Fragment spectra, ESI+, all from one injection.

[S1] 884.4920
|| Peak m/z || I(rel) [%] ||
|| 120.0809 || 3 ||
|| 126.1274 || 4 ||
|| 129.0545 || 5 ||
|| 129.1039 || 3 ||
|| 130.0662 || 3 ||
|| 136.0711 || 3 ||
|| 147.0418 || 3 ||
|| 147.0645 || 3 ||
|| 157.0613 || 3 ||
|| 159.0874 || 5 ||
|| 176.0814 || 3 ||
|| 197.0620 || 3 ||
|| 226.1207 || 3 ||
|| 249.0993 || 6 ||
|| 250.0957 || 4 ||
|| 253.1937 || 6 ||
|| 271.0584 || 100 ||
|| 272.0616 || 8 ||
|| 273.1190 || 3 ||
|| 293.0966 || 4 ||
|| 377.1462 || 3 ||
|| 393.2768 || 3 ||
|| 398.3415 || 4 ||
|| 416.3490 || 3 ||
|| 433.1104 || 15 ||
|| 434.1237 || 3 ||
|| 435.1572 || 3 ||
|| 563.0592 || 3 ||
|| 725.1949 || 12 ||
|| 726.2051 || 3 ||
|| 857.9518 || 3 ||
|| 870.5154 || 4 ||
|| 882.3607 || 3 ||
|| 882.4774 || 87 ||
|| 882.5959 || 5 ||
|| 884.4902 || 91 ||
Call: Unassigned. RT = 332 s

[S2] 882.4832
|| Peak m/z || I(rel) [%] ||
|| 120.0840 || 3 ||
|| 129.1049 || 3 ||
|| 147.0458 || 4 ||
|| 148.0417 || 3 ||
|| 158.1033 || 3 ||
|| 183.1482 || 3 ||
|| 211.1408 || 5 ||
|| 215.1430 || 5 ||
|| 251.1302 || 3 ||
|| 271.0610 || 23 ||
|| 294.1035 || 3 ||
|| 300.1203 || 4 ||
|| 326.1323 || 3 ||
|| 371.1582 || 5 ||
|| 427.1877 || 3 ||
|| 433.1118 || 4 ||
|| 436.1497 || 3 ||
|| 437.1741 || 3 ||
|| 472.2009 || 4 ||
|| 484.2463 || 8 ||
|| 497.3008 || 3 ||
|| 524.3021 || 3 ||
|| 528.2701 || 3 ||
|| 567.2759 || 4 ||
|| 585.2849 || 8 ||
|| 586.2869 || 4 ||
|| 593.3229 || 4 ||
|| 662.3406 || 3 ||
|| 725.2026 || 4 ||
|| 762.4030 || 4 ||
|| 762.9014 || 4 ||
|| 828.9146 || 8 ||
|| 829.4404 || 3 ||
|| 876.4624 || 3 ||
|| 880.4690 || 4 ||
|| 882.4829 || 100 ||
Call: Unknown. RT = 320 s

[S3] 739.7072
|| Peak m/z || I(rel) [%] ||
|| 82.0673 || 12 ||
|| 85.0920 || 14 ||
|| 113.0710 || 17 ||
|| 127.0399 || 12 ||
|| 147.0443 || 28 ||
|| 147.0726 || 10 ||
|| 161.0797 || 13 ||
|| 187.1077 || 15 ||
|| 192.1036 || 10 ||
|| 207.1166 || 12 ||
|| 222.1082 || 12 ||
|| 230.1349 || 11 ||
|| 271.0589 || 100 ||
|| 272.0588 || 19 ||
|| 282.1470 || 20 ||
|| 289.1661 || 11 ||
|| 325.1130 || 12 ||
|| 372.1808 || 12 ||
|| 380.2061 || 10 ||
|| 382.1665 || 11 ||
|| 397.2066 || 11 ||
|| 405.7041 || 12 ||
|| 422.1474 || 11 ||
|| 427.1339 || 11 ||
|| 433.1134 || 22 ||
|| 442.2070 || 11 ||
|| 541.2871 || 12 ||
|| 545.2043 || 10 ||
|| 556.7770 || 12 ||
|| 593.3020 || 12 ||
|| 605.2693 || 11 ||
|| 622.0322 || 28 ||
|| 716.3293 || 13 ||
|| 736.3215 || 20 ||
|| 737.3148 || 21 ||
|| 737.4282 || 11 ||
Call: No confident match or formula. RT = 303 s

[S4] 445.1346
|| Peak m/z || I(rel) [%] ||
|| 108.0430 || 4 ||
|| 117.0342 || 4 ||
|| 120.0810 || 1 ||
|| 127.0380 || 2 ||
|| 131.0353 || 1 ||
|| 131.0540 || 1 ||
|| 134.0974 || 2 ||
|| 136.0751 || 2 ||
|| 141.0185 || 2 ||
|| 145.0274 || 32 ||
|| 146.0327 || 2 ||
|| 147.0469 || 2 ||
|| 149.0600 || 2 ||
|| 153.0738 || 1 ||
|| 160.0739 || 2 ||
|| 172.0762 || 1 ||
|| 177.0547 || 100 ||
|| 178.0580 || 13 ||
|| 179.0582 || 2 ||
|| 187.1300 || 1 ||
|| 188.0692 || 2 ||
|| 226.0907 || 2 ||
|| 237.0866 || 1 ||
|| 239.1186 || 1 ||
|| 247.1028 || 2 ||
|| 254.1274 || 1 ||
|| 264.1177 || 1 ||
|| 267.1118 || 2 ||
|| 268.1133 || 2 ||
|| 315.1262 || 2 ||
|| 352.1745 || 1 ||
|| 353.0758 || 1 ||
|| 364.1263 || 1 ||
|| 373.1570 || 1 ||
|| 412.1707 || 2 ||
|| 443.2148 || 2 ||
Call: Likely formula C19H24O12 ([M+H]+, ion C19H25O12+). RT = 288 s.
Assigned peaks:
  177.0547 C10H9O3+
  145.0274 C9H5O2+

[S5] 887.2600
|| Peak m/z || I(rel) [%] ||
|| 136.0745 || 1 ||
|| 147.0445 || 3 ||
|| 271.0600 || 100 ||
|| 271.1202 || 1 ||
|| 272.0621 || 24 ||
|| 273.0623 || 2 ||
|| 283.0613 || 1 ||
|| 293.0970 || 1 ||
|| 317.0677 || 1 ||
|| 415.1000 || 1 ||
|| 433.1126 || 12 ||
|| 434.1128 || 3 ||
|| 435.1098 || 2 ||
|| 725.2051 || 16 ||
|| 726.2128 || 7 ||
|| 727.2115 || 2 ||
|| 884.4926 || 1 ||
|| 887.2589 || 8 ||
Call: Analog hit: a known compound | COc1cc(-c2[o+]c3cccc(OC4OC(CO)C(O)C(O)C4O)c3cc2OC2OC(COC3OC(C)C(OC(=O)C=Cc4ccc(O)cc4)C(O)C3O)C(O)C(O)C2O)cc(O)c1O | [M]+ | delta -30.0106 | -CH2O. 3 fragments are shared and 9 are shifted. Ion formula C42H47O21+. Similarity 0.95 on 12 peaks. RT = 300 s.
Assigned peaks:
  887.2589 precursor
  725.2051 C36H37O16+
  433.1126 C21H21O10+
  317.0677 C16H13O7+
  293.0970 C22H13O+
  273.0623 C11H13O8+
  271.0600 C15H11O5+
  147.0445 C9H7O2+

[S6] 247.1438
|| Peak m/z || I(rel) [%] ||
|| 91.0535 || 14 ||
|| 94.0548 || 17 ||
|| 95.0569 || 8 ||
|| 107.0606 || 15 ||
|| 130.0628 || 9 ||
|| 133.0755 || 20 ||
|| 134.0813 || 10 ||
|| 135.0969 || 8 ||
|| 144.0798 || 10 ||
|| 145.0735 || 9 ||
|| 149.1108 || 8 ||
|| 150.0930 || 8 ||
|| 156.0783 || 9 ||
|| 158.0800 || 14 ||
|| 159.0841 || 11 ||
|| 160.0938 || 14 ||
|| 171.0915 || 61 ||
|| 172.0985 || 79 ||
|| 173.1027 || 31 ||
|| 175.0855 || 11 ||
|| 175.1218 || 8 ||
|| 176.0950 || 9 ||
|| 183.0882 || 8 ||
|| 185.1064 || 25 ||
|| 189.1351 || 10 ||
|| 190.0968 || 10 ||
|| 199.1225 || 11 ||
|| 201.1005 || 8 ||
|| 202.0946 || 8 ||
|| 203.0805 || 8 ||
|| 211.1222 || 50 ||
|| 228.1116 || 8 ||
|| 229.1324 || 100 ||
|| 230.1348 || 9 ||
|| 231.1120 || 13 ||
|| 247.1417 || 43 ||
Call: The ion is C14H19N2O2+. RT = 240 s.
Assigned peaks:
  247.1417 precursor
  231.1120 C13H15N2O2+
  229.1324 C14H17N2O+
  211.1222 C14H15N2+
  203.0805 C11H11N2O2+
  199.1225 C13H15N2+
  185.1064 C12H13N2+
  175.1218 C11H15N2+
  175.0855 C10H11N2O+
  172.0985 C11H12N2+•
  171.0915 C11H11N2+
  144.0798 C10H10N+
  133.0755 C8H9N2+
  107.0606 C6H7N2+
  91.0535 C7H7+

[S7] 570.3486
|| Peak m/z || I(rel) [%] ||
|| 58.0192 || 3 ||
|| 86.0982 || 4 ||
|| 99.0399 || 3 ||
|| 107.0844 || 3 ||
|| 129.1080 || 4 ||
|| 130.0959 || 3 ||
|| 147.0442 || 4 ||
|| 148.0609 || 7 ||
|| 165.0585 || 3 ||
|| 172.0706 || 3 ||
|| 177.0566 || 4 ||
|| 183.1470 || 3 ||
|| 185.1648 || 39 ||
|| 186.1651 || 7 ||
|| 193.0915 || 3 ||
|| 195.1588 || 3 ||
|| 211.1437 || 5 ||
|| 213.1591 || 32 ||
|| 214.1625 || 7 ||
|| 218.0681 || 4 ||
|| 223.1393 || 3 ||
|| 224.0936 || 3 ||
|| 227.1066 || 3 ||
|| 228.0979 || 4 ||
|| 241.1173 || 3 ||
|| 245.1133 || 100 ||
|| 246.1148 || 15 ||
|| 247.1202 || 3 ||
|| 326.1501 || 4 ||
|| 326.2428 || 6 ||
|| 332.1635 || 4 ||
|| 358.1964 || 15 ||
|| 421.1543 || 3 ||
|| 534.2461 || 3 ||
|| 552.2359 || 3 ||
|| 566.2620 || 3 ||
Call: Likely formula C27H47N5O8 ([M+H]+, ion C27H48N5O8+). RT = 301 s.
Assigned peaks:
  358.1964 C16H28N3O6+
  326.2428 C17H32N3O3+
  245.1133 C10H17N2O5+
  218.0681 C9H8N5O2+
  213.1591 C11H21N2O2+
  211.1437 C11H19N2O2+
  185.1648 C10H21N2O+
  147.0442 C9H7O2+

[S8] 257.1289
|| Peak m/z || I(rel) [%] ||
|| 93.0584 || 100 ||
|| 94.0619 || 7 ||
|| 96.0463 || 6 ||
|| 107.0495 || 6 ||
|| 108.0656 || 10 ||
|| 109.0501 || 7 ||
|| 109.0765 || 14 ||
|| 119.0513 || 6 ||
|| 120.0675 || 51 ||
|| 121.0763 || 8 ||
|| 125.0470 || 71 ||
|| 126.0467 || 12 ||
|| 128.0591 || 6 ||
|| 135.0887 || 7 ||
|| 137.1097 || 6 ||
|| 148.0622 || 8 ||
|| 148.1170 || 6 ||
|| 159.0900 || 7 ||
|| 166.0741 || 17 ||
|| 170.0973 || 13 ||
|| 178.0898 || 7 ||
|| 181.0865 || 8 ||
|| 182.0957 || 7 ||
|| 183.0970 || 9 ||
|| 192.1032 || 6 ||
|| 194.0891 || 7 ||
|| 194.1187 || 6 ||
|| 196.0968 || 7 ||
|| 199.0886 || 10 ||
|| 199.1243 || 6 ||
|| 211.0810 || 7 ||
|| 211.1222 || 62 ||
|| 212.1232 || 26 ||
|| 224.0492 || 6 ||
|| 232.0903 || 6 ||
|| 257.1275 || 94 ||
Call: The ion is C15H17N2O2+. RT = 288 s.
Assigned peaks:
  257.1275 precursor
  211.1222 C14H15N2+
  199.1243 C13H15N2+
  192.1032 C11H14NO2+
  182.0957 C13H12N+
  170.0973 C12H12N+
  166.0741 C8H10N2O2+•
  126.0467 C10H6+•
  125.0470 C6H7NO2+•
  121.0763 C7H9N2+
  120.0675 C7H8N2+•
  109.0765 C6H9N2+
  107.0495 C7H7O+
  93.0584 C6H7N+•

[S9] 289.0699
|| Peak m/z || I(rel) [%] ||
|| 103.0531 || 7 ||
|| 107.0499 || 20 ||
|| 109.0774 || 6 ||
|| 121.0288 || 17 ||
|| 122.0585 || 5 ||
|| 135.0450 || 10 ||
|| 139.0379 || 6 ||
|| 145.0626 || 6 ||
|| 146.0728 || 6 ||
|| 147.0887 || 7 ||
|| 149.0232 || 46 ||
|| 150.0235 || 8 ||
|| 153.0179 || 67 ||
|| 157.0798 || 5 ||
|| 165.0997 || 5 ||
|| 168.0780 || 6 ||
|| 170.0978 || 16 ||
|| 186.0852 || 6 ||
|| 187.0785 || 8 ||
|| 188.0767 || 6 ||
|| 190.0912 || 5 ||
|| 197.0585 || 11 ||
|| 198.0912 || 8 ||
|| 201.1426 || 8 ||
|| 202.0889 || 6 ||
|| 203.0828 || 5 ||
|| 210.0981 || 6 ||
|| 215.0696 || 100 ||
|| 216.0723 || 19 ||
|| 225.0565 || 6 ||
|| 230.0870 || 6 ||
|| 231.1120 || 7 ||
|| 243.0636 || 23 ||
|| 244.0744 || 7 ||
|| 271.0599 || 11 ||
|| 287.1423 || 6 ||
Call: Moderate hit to Dihydrokaempferol, O=C1c2c(O)cc(O)cc2OC(c2ccc(O)cc2)C1O; C15H12O6 as [M+H]+. The formula is firmer than the structure. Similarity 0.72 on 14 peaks. RT = 278 s.
Assigned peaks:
  271.0599 C15H11O5+
  243.0636 C14H11O4+
  215.0696 C13H11O3+
  197.0585 C13H9O2+
  153.0179 C7H5O4+
  149.0232 C8H5O3+
  139.0379 C7H7O3+
  135.0450 C8H7O2+
  121.0288 C7H5O2+
  107.0499 C7H7O+

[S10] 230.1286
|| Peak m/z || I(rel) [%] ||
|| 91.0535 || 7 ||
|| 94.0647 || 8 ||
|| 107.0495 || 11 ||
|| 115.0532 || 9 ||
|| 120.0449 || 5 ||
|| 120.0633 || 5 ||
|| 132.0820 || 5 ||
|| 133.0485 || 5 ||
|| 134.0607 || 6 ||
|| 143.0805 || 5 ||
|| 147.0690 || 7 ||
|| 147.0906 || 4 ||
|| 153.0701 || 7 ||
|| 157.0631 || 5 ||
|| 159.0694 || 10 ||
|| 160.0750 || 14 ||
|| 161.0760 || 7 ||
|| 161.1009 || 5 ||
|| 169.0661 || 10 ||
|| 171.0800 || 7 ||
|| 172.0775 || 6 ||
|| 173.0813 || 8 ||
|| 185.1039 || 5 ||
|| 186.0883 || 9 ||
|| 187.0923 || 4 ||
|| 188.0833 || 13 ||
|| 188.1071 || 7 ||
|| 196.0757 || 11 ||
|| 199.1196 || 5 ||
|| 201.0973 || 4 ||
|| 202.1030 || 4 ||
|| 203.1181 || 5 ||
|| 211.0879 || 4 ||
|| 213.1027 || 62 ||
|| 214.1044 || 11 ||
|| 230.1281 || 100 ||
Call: Likely formula C13H15N3O ([M+H]+, ion C13H16N3O+). RT = 272 s.
Assigned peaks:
  230.1281 precursor
  213.1027 C13H13N2O+
  203.1181 C12H15N2O+
  188.1071 C12H14NO+
  171.0800 C12H11O+
  160.0750 C10H10NO+
  153.0701 C12H9+
  147.0906 C9H11N2+
  147.0690 C9H9NO+•
  134.0607 C8H8NO+
  120.0449 C7H6NO+
  115.0532 C9H7+
  107.0495 C7H7O+
  94.0647 C6H8N+
  91.0535 C7H7+

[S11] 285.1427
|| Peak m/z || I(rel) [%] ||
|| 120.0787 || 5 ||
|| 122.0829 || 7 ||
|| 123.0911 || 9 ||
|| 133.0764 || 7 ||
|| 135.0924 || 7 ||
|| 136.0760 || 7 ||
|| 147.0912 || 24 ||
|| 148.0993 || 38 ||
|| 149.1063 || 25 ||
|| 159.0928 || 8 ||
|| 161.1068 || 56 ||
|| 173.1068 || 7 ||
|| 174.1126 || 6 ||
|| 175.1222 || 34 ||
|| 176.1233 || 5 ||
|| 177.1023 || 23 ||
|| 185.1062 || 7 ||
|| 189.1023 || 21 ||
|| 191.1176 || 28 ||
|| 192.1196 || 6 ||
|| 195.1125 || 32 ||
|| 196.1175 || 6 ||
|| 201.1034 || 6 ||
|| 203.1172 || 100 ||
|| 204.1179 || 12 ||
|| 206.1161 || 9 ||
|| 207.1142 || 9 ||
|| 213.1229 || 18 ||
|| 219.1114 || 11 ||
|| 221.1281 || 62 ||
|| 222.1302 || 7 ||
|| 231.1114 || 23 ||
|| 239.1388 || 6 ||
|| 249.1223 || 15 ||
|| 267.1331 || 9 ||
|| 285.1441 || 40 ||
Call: Likely formula C13H20N2O5 ([M+H]+, ion C13H21N2O5+). RT = 247 s.
Assigned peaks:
  285.1441 precursor
  267.1331 C13H19N2O4+
  249.1223 C13H17N2O3+
  239.1388 C12H19N2O3+
  231.1114 C13H15N2O2+
  221.1281 C12H17N2O2+
  219.1114 C12H15N2O2+
  213.1229 C10H17N2O3+
  207.1142 C11H15N2O2+
  206.1161 C12H16NO2+
  203.1172 C12H15N2O+
  201.1034 C12H13N2O+
  195.1125 C10H15N2O2+
  191.1176 C11H15N2O+
  189.1023 C11H13N2O+
  185.1062 C12H13N2+
  177.1023 C10H13N2O+
  175.1222 C11H15N2+
  174.1126 C8H16NO3+
  173.1068 C11H13N2+
  161.1068 C10H13N2+
  159.0928 C10H11N2+
  149.1063 C9H13N2+
  148.0993 C9H12N2+•
  147.0912 C9H11N2+
  136.0760 C8H10NO+
  135.0924 C8H11N2+
  133.0764 C8H9N2+
  123.0911 C7H11N2+

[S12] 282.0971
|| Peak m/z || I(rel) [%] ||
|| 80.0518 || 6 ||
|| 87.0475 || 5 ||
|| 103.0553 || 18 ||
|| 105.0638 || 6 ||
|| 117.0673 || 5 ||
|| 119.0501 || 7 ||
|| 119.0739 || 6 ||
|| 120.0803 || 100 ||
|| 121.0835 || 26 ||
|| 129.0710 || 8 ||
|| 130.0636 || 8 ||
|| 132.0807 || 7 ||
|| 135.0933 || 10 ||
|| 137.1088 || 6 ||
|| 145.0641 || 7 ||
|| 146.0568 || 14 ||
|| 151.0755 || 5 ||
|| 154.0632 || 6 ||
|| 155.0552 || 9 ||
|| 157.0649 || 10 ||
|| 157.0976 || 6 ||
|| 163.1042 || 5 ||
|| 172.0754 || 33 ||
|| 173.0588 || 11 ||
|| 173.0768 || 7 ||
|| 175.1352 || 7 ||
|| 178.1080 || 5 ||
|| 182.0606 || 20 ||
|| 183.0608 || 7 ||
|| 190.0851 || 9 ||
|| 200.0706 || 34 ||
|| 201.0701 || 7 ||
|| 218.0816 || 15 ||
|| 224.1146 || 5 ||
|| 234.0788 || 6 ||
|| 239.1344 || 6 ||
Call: Likely formula C13H15NO6 ([M+H]+, ion C13H16NO6+). Likely class: Carboxylic acids and derivatives. RT = 290 s.
Candidates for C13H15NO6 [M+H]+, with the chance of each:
  0.13 O=C(O)CC(O)C(=O)NC(Cc1ccccc1)C(=O)O (in silico)
  0.07 O=C(CC(O)C(=O)O)NC(Cc1ccccc1)C(=O)O (in silico)
  0.80 not listed
Assigned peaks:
  218.0816 C12H12NO3+
  200.0706 C12H10NO2+
  190.0851 C11H12NO2+
  182.0606 C12H8NO+
  173.0588 C11H9O2+
  172.0754 C11H10NO+
  157.0649 C11H9O+
  155.0552 C4H11O6+
  151.0755 C9H11O2+
  145.0641 C10H9O+
  132.0807 C9H10N+
  129.0710 C10H9+
  120.0803 C8H10N+
  119.0501 C8H7O+
  103.0553 C8H7+

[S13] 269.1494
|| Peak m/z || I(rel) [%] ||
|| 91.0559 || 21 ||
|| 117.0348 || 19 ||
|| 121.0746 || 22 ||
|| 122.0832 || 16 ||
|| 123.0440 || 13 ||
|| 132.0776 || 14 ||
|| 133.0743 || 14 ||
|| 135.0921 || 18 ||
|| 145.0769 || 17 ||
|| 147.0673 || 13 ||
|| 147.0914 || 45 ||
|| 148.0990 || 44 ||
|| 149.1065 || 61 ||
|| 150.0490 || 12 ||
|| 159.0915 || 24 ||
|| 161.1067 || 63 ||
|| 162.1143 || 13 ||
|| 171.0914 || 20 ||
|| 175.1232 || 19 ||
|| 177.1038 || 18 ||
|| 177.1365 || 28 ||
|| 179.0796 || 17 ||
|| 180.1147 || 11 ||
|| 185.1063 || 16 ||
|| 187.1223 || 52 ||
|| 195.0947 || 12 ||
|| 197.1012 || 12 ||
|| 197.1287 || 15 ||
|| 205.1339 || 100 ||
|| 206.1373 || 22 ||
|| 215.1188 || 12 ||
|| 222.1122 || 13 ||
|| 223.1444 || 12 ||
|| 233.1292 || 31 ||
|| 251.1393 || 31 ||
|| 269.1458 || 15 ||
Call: Likely formula C13H20N2O4 ([M+H]+, ion C13H21N2O4+). RT = 264 s.
Assigned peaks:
  251.1393 C13H19N2O3+
  233.1292 C13H17N2O2+
  223.1444 C12H19N2O2+
  222.1122 C12H16NO3+
  215.1188 C13H15N2O+
  205.1339 C12H17N2O+
  197.1287 C10H17N2O2+
  187.1223 C12H15N2+
  185.1063 C12H13N2+
  180.1147 C11H16O2+•
  175.1232 C11H15N2+
  171.0914 C11H11N2+
  162.1143 C10H14N2+•
  161.1067 C10H13N2+
  159.0915 C10H11N2+
  149.1065 C9H13N2+
  148.0990 C9H12N2+•
  147.0914 C9H11N2+
  147.0673 C9H9NO+•
  145.0769 C9H9N2+
  135.0921 C8H11N2+
  123.0440 C7H7O2+
  122.0832 C7H10N2+•

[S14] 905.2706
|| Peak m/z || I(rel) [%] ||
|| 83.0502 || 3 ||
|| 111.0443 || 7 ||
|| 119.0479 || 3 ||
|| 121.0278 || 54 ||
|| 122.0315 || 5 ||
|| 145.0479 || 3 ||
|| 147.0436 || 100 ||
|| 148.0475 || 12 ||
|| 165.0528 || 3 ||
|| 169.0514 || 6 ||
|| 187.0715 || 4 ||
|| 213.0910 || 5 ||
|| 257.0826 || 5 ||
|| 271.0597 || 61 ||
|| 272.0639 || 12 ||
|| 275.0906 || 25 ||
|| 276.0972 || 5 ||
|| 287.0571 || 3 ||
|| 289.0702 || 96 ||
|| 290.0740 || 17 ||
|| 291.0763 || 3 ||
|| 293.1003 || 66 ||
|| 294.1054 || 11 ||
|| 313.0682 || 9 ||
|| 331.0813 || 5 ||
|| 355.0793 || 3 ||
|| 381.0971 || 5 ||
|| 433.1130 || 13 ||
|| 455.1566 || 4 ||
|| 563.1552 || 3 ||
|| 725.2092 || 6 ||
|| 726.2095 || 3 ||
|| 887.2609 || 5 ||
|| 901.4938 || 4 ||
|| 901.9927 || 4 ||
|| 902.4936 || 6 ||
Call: Likely formula C42H48O22 ([M+H]+, ion C42H49O22+). RT = 311 s.
Candidates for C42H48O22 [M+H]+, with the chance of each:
  0.13 CC1OC(OCC2OC(OC3=C(c4ccc(O)c(O)c4)OC4=CC(O)C=C(OC5OC(CO)C(O)C(O)C5O)C4=C3)C(O)C(O)C2O)C(O)C(O)C1OC(=O)C=Cc1ccc(O)cc1 (in silico)
  0.87 not listed
Assigned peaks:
  887.2609 C42H47O21+
  725.2092 C36H37O16+
  433.1130 C21H21O10+
  381.0971 C21H17O7+
  331.0813 C17H15O7+
  313.0682 C17H13O6+
  293.1003 C15H17O6+
  289.0702 C15H13O6+
  275.0906 C15H15O5+
  271.0597 C15H11O5+
  257.0826 C15H13O4+
  213.0910 C14H13O2+
  147.0436 C9H7O2+
  121.0278 C7H5O2+
  111.0443 C6H7O2+

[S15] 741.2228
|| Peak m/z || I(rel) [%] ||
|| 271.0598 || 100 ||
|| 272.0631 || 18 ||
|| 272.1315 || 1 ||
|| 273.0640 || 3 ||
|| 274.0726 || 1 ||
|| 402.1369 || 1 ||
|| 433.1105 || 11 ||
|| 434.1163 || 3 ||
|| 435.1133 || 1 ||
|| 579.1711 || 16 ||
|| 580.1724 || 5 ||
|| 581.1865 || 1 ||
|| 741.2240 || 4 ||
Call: The ion is C33H41O19+. RT = 247 s.
Candidates, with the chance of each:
  0.15 Pelargonidin 3-robinobioside-5-glucoside, CC1OC(OCC2OC(Oc3cc4c(OC5OC(CO)C(O)C(O)C5O)cc(O)cc4[o+]c3-c3ccc(O)cc3)C(O)C(O)C2O)C(O)C(O)C1O as [M]+
  0.06 CC1OC(OC2C(Oc3cc(O)c4c(=O)cc(-c5ccc(OC6OC(CO)C(O)C(O)C6O)cc5)oc4c3)OC(CO)C(O)C2O)C(O)C(O)C1O as [M+H]+
  0.03 CC1OC(OCC2OC(Oc3cc4c(O)cc(OC5OC(CO)C(O)C(O)C5O)cc4[o+]c3-c3ccc(O)cc3)C(O)C(O)C2O)C(O)C(O)C1O as [M]+
  0.76 not listed
Assigned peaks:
  741.2240 precursor
  579.1711 C27H31O14+
  433.1105 C21H21O10+
  271.0598 C15H11O5+

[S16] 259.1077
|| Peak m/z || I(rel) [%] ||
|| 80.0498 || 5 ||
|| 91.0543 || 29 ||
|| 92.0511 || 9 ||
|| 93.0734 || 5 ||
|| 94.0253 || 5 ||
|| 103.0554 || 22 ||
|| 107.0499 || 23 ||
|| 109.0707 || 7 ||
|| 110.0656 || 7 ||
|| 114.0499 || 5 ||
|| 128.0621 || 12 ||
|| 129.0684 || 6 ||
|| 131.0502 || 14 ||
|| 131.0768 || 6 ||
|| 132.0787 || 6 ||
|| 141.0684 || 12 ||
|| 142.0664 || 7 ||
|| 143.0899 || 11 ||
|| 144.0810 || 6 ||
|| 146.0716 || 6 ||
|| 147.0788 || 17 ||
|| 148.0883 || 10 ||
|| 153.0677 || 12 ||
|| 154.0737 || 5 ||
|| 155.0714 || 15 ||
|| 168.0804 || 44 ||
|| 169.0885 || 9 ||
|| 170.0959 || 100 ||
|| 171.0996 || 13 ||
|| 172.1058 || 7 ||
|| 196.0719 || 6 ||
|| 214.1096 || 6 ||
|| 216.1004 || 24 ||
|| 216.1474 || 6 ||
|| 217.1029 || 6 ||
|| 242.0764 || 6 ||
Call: Likely formula C14H14N2O3 ([M+H]+, ion C14H15N2O3+). RT = 326 s.
Candidates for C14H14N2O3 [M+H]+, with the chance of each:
  0.09 NC(=O)c1cccn1C(Cc1ccccc1)C(=O)O (in silico)
  0.08 NC(=O)c1ccn(C(Cc2ccccc2)C(=O)O)c1 (in silico)
  0.83 not listed
Assigned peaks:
  216.1004 C13H14NO2+
  170.0959 C12H12N+
  168.0804 C12H10N+
  148.0883 C10H12O+•
  144.0810 C10H10N+
  131.0502 C9H7O+
  128.0621 C10H8+•
  107.0499 C7H7O+
  103.0554 C8H7+
  91.0543 C7H7+
  80.0498 C5H6N+

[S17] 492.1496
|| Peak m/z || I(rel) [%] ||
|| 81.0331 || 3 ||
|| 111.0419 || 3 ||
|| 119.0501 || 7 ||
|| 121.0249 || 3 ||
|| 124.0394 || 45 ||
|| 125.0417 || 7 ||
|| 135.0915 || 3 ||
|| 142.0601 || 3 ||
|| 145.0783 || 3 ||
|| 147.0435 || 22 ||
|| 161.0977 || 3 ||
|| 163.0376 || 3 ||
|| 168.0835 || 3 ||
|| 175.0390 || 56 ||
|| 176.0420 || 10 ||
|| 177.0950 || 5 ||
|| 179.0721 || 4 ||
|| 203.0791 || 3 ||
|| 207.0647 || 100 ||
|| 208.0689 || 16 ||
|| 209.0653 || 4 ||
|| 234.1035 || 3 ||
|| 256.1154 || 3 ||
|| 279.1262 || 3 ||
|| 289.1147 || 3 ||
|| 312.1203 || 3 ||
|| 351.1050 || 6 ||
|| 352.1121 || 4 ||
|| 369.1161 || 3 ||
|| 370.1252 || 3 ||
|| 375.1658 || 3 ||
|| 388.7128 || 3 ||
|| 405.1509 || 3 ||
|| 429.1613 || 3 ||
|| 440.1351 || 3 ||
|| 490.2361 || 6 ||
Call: Likely formula C23H25NO11 ([M+H]+, ion C23H26NO11+). RT = 279 s.
Candidates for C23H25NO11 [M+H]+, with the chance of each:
  0.21 COc1cc(C=CC(=O)OCC2OC(OC(=O)c3cccnc3)C(O)C(O)C2O)cc(OC)c1O (in silico)
  0.79 not listed
Assigned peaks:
  351.1050 C17H19O8+
  207.0647 C11H11O4+
  175.0390 C10H7O3+
  147.0435 C9H7O2+
  124.0394 C6H6NO2+
  119.0501 C8H7O+

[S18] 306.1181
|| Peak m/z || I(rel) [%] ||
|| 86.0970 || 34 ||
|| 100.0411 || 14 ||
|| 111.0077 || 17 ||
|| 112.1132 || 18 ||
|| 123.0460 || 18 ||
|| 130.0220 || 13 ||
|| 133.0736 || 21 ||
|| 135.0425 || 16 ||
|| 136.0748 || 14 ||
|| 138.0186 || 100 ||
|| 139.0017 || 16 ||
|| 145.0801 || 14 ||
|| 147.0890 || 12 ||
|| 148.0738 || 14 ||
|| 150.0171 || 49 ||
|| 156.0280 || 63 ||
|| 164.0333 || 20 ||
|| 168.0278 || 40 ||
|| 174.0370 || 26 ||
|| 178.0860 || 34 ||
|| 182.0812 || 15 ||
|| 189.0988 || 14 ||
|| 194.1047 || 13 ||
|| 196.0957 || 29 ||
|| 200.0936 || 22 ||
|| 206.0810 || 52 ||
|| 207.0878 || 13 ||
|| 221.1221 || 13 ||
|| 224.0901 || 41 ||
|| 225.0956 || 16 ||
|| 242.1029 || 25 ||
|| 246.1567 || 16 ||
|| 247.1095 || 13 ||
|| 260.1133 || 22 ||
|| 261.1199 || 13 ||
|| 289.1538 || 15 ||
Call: The ion is C12H20NO8+. Likely class: Carboxylic acids and derivatives. RT = 257 s.
Assigned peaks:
  260.1133 C11H18NO6+
  242.1029 C11H16NO5+
  224.0901 C11H14NO4+
  207.0878 C11H13NO3+•
  206.0810 C11H12NO3+
  196.0957 C10H14NO3+
  182.0812 C9H12NO3+
  178.0860 C10H12NO2+
  168.0278 C7H6NO4+
  164.0333 C8H6NO3+
  156.0280 C6H6NO4+
  138.0186 C6H4NO3+
  136.0748 C8H10NO+
  112.1132 C7H14N+
  111.0077 C5H3O3+
  86.0970 C5H12N+

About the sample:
Sample origin: Solanum tuberosum
Acquired on: maXis Impact
Study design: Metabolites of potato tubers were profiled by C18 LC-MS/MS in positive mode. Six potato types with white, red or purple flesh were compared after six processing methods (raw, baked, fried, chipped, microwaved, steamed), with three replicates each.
Run details: material: potato tuber; strain: Atlantic; method: C18 reversed-phase, positive polarity, maXis Impact; treatment: Fries; flesh color: White
Dataset: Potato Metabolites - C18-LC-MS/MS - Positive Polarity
